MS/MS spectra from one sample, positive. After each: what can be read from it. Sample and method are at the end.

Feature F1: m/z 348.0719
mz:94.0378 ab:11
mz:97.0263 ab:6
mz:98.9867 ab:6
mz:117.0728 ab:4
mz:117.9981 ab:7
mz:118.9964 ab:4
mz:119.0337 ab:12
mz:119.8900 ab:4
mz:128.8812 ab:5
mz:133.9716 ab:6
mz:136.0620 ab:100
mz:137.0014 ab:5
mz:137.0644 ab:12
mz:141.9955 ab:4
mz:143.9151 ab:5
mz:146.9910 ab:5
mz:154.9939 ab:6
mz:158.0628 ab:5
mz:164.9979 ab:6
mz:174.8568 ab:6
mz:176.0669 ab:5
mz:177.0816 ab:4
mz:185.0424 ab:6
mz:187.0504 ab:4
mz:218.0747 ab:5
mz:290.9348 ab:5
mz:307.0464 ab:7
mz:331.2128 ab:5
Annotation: Tentative: 3'-AMP (C10H14N5O7P, [M+H]+), Nc1ncnc2c1ncn2C1OC(CO)C(OP(=O)(O)O)C1O, or a close isomer. Alternative with the same formula: adenosine 5'-monophosphate (Nc1ncnc2c1ncn2C1OC(COP(=O)(O)O)C(O)C1O). Class: Ribonucleoside 3'-phosphates. RT 7.7 min.

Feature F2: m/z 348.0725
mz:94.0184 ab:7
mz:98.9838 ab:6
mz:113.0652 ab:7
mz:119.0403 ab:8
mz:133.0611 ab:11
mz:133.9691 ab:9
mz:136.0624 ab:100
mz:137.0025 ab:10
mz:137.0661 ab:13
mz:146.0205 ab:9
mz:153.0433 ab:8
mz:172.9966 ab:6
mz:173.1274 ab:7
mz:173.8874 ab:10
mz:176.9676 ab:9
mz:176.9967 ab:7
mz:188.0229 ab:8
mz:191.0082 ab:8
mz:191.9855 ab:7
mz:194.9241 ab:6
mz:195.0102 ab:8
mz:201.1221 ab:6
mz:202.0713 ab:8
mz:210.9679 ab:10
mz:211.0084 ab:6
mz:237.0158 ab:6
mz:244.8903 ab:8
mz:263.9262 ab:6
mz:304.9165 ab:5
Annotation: adenosine 5'-monophosphate, Nc1ncnc2c1ncn2C1OC(COP(=O)(O)O)C(O)C1O or a close isomer (C10H14N5O7P, [M+H]+). (p = 0.92). RT 7.9 min.
Candidates for C10H14N5O7P [M+H]+, with the chance of each: 0.30 3'-AMP, Nc1ncnc2c1ncn2C1OC(CO)C(OP(=O)(O)O)C1O; 0.16 2'-Adenylic acid, Nc1ncnc2c1ncn2C1OC(CO)C(O)C1OP(=O)(O)O; 0.11 adenosine 5'-monophosphate, Nc1ncnc2c1ncn2C1OC(COP(=O)(O)O)C(O)C1O; 0.04 Nc1ncnc2c1ncn2C1OC(CO)C2OP(O)(O)(O)OC21; 0.39 something else
Peak assignments: 98.9838 H4O4P+; 133.0611 C4H9N2O3+; 188.0229 C5H7N3O3P+

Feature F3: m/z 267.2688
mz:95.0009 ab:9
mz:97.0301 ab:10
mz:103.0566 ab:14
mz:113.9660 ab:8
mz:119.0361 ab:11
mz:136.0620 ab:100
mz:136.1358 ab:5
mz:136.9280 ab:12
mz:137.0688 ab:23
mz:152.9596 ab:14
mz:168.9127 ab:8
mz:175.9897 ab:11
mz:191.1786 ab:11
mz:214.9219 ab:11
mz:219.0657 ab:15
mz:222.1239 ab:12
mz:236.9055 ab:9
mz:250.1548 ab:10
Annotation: No confident match or formula. RT 9.7 min.

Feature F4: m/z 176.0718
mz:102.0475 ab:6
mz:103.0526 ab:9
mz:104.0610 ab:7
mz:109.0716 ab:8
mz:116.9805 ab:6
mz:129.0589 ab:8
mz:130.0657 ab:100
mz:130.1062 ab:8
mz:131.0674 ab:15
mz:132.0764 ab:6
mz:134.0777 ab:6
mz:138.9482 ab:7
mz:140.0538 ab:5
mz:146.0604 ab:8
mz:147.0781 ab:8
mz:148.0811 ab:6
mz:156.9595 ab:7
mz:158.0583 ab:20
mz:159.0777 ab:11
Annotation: C10H10NO2+; most likely C10H9NO2 as [M+H]+. No structure assigned. (p = 0.94). RT 14.3 min.
Peak assignments: 130.0657 C9H8N+ loss of CH2O2; 146.0604 C9H8NO+ loss of CH2O

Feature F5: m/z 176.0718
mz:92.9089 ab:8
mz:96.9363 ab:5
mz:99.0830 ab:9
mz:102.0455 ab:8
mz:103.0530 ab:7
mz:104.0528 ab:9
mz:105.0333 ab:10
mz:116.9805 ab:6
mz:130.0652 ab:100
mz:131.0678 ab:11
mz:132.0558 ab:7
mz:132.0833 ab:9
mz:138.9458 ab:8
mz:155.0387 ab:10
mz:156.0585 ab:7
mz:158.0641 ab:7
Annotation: C10H10NO2+; most likely C10H9NO2 as [M+H]+. No structure assigned. (p = 0.92). RT 14.4 min.
Peak assignments: 103.0530 C8H7+ loss of C2H3NO2; 105.0333 C7H5O+ loss of C3H5NO; 130.0652 C9H8N+ loss of CH2O2

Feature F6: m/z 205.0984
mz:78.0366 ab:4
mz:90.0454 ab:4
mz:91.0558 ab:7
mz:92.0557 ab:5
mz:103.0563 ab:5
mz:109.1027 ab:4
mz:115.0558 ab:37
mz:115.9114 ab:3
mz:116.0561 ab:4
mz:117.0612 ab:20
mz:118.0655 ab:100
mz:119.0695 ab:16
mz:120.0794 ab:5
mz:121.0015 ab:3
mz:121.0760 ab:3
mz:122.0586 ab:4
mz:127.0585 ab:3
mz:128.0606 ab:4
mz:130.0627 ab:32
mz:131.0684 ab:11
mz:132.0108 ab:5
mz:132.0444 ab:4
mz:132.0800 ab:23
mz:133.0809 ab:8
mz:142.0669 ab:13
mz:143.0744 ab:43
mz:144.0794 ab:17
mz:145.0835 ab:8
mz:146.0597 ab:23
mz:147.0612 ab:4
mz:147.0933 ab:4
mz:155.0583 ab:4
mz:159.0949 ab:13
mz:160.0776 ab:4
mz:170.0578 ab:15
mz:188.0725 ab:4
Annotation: C11H13N2O2+; most likely C11H12N2O2 as [M+H]+. No structure assigned. (p = 0.97). RT 15.3 min.
Candidates for C11H12N2O2 [M+H]+, with the chance of each: 0.30 Tryptophan, NC(Cc1c[nH]c2ccccc12)C(=O)O; 0.70 something else
Peak assignments: 91.0558 C7H7+; 109.1027 C8H13+ loss of C3N2O2; 115.0558 C9H7+ loss of C2H6N2O2; 118.0655 C8H8N+ loss of C3H5NO2; 120.0794 C8H10N+ loss of C3H3NO2; 122.0586 C7H8NO+ loss of C4H5NO; 132.0800 C9H10N+ loss of C2H3NO2; 146.0597 C9H8NO+ loss of C2H5NO

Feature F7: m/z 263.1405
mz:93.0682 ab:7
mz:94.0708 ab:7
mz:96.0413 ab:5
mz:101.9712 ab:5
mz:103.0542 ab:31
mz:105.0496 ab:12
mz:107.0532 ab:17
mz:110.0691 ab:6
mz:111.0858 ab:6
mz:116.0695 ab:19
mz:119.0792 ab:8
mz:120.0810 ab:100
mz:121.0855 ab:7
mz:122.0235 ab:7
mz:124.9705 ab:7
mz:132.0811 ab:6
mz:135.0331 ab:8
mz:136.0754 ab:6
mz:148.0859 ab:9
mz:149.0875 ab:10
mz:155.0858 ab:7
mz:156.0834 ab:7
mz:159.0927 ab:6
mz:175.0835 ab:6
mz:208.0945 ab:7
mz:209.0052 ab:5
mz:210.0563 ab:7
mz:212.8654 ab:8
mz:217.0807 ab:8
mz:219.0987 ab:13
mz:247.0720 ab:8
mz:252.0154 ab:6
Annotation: C14H19N2O3+; most likely C14H18N2O3 as [M+H]+. No structure assigned. Likely class: Carboxylic acids and derivatives. (p = 0.93). RT 15.4 min.
Peak assignments: 103.0542 C8H7+; 116.0695 C5H10NO2+; 120.0810 C8H10N+; 122.0235 C6H4NO2+; 132.0811 C9H10N+; 136.0754 C8H10NO+; 155.0858 C12H11+; 159.0927 C10H11N2+

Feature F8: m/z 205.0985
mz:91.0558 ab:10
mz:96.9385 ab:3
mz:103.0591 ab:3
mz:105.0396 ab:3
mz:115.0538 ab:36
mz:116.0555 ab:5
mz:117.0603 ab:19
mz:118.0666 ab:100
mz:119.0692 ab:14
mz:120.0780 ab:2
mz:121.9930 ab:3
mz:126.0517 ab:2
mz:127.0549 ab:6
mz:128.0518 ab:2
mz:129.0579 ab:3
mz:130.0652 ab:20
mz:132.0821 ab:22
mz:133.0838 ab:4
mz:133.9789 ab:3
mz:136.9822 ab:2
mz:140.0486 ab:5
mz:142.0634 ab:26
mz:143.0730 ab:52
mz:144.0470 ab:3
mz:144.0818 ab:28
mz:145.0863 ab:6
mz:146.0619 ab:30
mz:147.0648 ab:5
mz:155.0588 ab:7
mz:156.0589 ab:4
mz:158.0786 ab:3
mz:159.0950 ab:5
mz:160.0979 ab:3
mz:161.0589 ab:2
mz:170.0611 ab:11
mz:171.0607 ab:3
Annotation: [M+H]+ of Tryptophan (C11H12N2O2); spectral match. NC(Cc1c[nH]c2ccccc12)C(=O)O. (Organoheterocyclic compounds / Indoles and derivatives). RT 15.6 min.
Peak assignments: 91.0558 C7H7+; 115.0538 C9H7+ loss of C2H6N2O2; 118.0666 C8H8N+ (*c1c[nH]c2ccccc12); 127.0549 C10H7+ loss of CH6N2O2; 130.0652 C9H8N+ indolylmethyl (quinolinium); 132.0821 C9H10N+ (*Cc1c[nH]c2ccccc12); 140.0486 C10H6N+ loss of CH7NO2; 144.0818 C10H10N+ loss of CH3NO2; 170.0611 C11H8NO+ loss of H2O + NH3

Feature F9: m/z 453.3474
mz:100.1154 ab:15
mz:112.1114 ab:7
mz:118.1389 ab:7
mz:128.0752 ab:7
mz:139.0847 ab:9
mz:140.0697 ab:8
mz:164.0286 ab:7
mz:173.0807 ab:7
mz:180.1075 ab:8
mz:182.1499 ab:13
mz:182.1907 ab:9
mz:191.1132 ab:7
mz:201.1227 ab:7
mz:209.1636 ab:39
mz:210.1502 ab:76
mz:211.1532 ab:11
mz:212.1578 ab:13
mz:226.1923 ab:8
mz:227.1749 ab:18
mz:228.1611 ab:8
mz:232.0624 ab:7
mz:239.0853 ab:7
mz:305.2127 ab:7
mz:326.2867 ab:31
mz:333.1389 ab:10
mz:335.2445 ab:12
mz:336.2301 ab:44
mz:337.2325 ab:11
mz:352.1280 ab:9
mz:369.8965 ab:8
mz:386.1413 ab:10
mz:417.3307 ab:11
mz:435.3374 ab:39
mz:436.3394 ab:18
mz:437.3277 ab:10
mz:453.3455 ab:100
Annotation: Composition C24H45N4O4+; not identified further. Likely class: Lactams. (p = 0.99). RT 18.2 min.
Peak assignments: 112.1114 C7H14N+; 140.0697 C7H10NO2+; 182.1907 C12H24N+; 191.1132 C6H15N4O3+; 201.1227 C9H17N2O3+; 209.1636 C12H21N2O+; 210.1502 C12H20NO2+; 226.1923 C12H24N3O+; 227.1749 C12H23N2O2+; 228.1611 C12H22NO3+; 232.0624 C12H10NO4+; 305.2127 C19H29O3+; 326.2867 C23H36N+; 335.2445 C18H31N4O2+; 336.2301 C18H30N3O3+; 435.3374 C24H43N4O3+ loss of H2O; 453.3455 C24H45N4O4+ (precursor)

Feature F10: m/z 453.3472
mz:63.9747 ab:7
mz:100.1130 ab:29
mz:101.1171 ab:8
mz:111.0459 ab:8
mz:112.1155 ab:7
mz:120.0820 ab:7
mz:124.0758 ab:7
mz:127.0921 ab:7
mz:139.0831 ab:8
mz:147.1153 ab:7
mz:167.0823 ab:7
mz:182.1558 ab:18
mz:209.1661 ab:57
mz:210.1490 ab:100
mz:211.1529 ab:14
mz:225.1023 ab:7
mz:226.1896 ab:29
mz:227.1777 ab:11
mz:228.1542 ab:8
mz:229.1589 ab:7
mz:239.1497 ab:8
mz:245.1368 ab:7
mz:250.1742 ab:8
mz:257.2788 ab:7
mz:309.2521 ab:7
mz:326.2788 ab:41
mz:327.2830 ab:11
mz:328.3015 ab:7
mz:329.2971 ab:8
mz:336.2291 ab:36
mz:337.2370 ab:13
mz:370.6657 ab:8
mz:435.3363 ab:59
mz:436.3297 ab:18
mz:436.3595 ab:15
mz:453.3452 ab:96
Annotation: Composition C24H45N4O4+; not identified further. Likely class: Lactams. (p = 0.99). RT 18.2 min.
Peak assignments: 100.1130 C6H14N+; 120.0820 C8H10N+; 124.0758 C7H10NO+; 167.0823 C8H11N2O2+; 182.1558 C11H20NO+; 209.1661 C12H21N2O+; 210.1490 C12H20NO2+; 225.1023 C14H13N2O+; 226.1896 C12H24N3O+; 229.1589 C16H21O+; 239.1497 C11H19N4O2+; 250.1742 C10H24N3O4+; 326.2788 C18H36N3O2+; 328.3015 C23H38N+; 329.2971 C22H37N2+; 336.2291 C18H30N3O3+; 435.3363 C24H43N4O3+ loss of H2O; 453.3452 C24H45N4O4+ (precursor)

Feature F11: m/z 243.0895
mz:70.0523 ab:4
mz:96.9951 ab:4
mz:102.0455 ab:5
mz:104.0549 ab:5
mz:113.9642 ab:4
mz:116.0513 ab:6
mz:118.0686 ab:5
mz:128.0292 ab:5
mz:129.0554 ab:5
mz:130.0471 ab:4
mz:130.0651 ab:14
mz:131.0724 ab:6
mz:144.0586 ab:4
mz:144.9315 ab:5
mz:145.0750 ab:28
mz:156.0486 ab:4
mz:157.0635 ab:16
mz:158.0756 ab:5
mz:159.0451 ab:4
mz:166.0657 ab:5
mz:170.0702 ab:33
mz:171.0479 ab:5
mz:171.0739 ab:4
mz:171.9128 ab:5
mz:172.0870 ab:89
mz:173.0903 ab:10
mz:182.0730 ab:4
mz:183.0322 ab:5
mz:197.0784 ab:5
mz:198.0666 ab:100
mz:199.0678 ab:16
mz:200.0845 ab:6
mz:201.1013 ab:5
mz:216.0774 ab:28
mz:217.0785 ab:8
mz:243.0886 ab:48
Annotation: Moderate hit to lumichrome, Cc1cc2nc3nc(O)nc(O)c3nc2cc1C; C12H10N4O2 as [M+H]+. The formula is firmer than the structure. (Organoheterocyclic compounds > Pteridines and derivatives). RT 20.7 min.
Peak assignments: 130.0651 C9H8N+; 145.0750 C9H9N2+ loss of C3H2N2O2; 170.0702 C10H8N3+ loss of C2H3NO2; 172.0870 C10H10N3+ loss of C2HNO2; 182.0730 C11H8N3+ loss of CH3NO2; 198.0666 C11H8N3O+ loss of CH3NO; 216.0774 C11H10N3O2+ loss of HCN; 243.0886 C12H11N4O2+ (precursor)

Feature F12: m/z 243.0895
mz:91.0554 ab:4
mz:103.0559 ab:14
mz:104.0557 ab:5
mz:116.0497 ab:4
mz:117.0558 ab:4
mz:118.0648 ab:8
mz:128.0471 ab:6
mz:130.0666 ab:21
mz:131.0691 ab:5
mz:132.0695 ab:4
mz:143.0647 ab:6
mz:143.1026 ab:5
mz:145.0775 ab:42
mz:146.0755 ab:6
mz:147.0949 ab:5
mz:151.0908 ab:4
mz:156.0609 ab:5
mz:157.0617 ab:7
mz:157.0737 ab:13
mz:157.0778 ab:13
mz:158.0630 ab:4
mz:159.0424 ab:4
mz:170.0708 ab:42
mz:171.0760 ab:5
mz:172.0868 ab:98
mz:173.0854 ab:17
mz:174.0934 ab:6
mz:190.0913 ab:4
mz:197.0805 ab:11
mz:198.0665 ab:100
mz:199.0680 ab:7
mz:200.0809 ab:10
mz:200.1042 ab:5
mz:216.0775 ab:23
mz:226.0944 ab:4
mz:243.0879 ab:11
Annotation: C12H10N4O2, [M+H]+: lumichrome or an isomer (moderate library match). Cc1cc2nc3nc(O)nc(O)c3nc2cc1C. Class: Pteridines and derivatives. RT 20.7 min.
Peak assignments: 91.0554 C7H7+; 118.0648 C8H8N+; 130.0666 C9H8N+; 145.0775 C9H9N2+ loss of C3H2N2O2; 157.0778 C10H9N2+ loss of C2H2N2O2; 170.0708 C10H8N3+ loss of C2H3NO2; 172.0868 C10H10N3+ loss of C2HNO2; 197.0805 C11H9N4+ loss of CH2O2; 198.0665 C11H8N3O+ loss of CH3NO; 200.0809 C11H10N3O+ loss of HNCO; 216.0775 C11H10N3O2+ loss of HCN; 243.0879 C12H11N4O2+ (precursor)

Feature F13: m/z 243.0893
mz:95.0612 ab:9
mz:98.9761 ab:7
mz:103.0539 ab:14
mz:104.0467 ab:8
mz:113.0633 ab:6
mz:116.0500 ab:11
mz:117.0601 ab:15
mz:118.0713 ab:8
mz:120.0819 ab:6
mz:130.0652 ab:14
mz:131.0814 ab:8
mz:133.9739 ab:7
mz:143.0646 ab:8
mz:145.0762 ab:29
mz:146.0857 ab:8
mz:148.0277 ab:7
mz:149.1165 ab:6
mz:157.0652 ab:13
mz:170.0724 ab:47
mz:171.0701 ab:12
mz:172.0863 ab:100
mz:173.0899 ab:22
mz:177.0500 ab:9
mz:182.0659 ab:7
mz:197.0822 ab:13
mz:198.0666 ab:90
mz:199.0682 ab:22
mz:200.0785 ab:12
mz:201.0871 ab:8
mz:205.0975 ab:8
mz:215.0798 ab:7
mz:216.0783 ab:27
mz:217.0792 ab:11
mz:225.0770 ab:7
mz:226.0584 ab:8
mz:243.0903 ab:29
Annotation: [M+H]+ of C12H10N4O2. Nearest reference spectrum lumichrome, Cc1cc2nc3nc(O)nc(O)c3nc2cc1C; the fit is partial, so an isomer is as likely. Compound class: Organoheterocyclic compounds / Pteridines and derivatives. RT 20.8 min.
Peak assignments: 103.0539 C8H7+; 130.0652 C9H8N+; 145.0762 C9H9N2+ loss of C3H2N2O2; 170.0724 C10H8N3+ loss of C2H3NO2; 172.0863 C10H10N3+ loss of C2HNO2; 197.0822 C11H9N4+ loss of CH2O2; 198.0666 C11H8N3O+ loss of CH3NO; 216.0783 C11H10N3O2+ loss of HCN; 243.0903 C12H11N4O2+ (precursor)

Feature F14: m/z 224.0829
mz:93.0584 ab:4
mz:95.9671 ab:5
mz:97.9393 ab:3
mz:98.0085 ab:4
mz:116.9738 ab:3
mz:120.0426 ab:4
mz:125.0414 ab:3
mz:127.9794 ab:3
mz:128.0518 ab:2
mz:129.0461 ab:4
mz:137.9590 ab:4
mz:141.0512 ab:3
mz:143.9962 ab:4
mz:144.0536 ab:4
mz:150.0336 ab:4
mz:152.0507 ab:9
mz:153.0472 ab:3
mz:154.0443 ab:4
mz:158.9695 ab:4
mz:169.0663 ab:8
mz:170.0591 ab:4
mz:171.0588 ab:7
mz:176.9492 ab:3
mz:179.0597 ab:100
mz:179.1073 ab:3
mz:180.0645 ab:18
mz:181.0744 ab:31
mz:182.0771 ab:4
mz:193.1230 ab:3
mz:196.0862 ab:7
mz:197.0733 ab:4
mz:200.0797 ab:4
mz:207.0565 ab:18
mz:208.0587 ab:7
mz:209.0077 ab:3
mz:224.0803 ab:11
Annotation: C13H9N3O, seen as [M+H]+; assigned to phenazine-1-carboxamide, NC(=O)c1cccc2nc3ccccc3nc12. Likely class: Diazanaphthalenes. (p = 0.90). RT 22.9 min.
Candidates for C13H9N3O [M+H]+, with the chance of each: 0.90 phenazine-1-carboxamide, NC(=O)c1cccc2nc3ccccc3nc12; 0.10 something else
Peak assignments: 152.0507 C11H6N+ loss of C2H4N2O; 169.0663 C12H9O+ loss of CHN3; 179.0597 C12H7N2+ loss of CH3NO; 181.0744 C12H9N2+ loss of HNCO; 196.0862 C12H10N3+ loss of CO; 207.0565 C13H7N2O+ loss of NH3; 224.0803 C13H10N3O+ (precursor)

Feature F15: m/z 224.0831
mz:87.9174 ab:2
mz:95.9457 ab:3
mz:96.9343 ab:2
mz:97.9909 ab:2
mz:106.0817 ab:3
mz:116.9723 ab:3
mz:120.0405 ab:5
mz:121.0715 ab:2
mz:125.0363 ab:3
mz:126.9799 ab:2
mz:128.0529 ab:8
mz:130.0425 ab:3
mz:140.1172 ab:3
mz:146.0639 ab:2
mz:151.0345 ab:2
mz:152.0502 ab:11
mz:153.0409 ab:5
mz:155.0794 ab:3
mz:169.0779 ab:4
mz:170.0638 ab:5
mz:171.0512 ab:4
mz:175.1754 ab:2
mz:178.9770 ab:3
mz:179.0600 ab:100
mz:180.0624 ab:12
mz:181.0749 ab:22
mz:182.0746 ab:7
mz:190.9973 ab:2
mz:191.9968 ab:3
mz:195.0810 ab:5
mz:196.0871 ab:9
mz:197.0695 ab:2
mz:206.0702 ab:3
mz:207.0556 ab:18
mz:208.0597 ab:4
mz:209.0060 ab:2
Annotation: C13H9N3O, seen as [M+H]+; assigned to phenazine-1-carboxamide, NC(=O)c1cccc2nc3ccccc3nc12. Likely class: Diazanaphthalenes. (p = 0.90). RT 22.9 min.
Candidates for C13H9N3O [M+H]+, with the chance of each: 0.90 phenazine-1-carboxamide, NC(=O)c1cccc2nc3ccccc3nc12; 0.10 something else
Peak assignments: 152.0502 C11H6N+ loss of C2H4N2O; 179.0600 C12H7N2+ loss of CH3NO; 181.0749 C12H9N2+ loss of HNCO; 196.0871 C12H10N3+ loss of CO; 207.0556 C13H7N2O+ loss of NH3

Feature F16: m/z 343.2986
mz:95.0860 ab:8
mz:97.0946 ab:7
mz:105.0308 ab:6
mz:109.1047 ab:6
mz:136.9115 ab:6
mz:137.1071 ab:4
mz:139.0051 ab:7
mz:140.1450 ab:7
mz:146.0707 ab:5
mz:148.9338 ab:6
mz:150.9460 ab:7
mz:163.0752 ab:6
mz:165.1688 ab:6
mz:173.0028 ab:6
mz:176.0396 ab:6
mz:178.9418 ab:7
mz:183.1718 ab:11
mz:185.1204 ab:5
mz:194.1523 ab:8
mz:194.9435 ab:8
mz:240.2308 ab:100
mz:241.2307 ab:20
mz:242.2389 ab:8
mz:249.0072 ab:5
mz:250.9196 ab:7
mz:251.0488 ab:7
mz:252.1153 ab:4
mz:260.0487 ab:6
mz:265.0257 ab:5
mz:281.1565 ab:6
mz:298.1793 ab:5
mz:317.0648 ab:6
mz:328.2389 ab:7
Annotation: Composition C19H39N2O3+; not identified further. Likely class: Carboxylic acids and derivatives. (p = 0.96). RT 25.2 min.
Peak assignments: 95.0860 C7H11+; 105.0308 C2H5N2O3+; 137.1071 C8H13N2+; 140.1450 C9H18N+; 163.0752 C10H11O2+; 240.2308 C15H30NO+

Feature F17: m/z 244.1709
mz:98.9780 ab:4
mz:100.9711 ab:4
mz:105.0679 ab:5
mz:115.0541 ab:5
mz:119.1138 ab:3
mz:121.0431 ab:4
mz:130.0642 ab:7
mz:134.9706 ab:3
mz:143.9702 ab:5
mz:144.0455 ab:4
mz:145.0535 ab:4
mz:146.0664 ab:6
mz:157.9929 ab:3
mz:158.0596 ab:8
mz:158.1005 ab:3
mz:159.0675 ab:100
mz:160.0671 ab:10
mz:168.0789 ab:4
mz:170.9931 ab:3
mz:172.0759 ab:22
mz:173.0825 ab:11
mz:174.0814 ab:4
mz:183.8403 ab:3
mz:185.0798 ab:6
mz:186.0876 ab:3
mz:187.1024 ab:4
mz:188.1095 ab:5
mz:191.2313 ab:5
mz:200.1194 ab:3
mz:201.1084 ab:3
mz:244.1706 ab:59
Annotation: C16H21NO, seen as [M+H]+; assigned to HHQ, CCCCCCCc1cc(=O)c2ccccc2[nH]1. Likely class: Quinolines and derivatives. (p = 0.92). RT 26.2 min.
Candidates for C16H21NO [M+H]+, with the chance of each: 0.92 HHQ, CCCCCCCc1cc(=O)c2ccccc2[nH]1; 0.08 something else
Peak assignments: 115.0541 C9H7+; 130.0642 C9H8N+; 144.0455 C9H6NO+ (*c1cc(=O)c2ccccc2[nH]1); 158.0596 C10H8NO+ (*Cc1cc(=O)c2ccccc2[nH]1); 172.0759 C11H10NO+ (*CCc1cc(=O)c2ccccc2[nH]1); 244.1706 C16H22NO+ (precursor)

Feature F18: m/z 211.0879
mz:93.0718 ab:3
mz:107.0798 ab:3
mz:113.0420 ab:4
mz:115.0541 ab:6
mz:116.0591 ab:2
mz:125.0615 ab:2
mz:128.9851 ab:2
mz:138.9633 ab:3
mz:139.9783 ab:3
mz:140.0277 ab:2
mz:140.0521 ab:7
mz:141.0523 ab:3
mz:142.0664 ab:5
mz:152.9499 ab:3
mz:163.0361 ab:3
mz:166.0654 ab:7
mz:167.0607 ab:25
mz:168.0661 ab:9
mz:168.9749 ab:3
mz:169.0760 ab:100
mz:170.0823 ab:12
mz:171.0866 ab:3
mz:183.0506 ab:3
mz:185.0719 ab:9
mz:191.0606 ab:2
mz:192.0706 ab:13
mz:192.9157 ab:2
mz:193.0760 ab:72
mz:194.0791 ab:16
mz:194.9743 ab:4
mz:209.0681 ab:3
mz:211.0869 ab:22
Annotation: C13H10N2O, seen as [M+H]+; assigned to 1-acetyl beta carboline, CC(=O)c1nccc2c1[nH]c1ccccc12. Likely class: Harmala alkaloids. (p = 0.92). RT 27.8 min.
Candidates for C13H10N2O [M+H]+, with the chance of each: 0.92 1-acetyl beta carboline, CC(=O)c1nccc2c1[nH]c1ccccc12; 0.08 something else
Peak assignments: 115.0541 C9H7+ loss of C4H4N2O; 142.0664 C10H8N+ loss of C3H3NO; 166.0654 C12H8N+ loss of CH3NO; 167.0607 C11H7N2+ loss of C2H4O; 169.0760 C11H9N2+ loss of C2H2O; 185.0719 C11H9N2O+ loss of C2H2; 193.0760 C13H9N2+ loss of H2O; 211.0869 C13H11N2O+ (precursor)

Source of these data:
Organism: Pseudomonas aeruginosa
MS platform: maXis
Preparation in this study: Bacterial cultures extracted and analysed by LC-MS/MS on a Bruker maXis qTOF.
Genotype: phzF2 transposon insertion mutant
Strain: PAO1 phzF2 transposon mutant
Study: Paeruginosa PAO1 - PhzF2 metabolomics
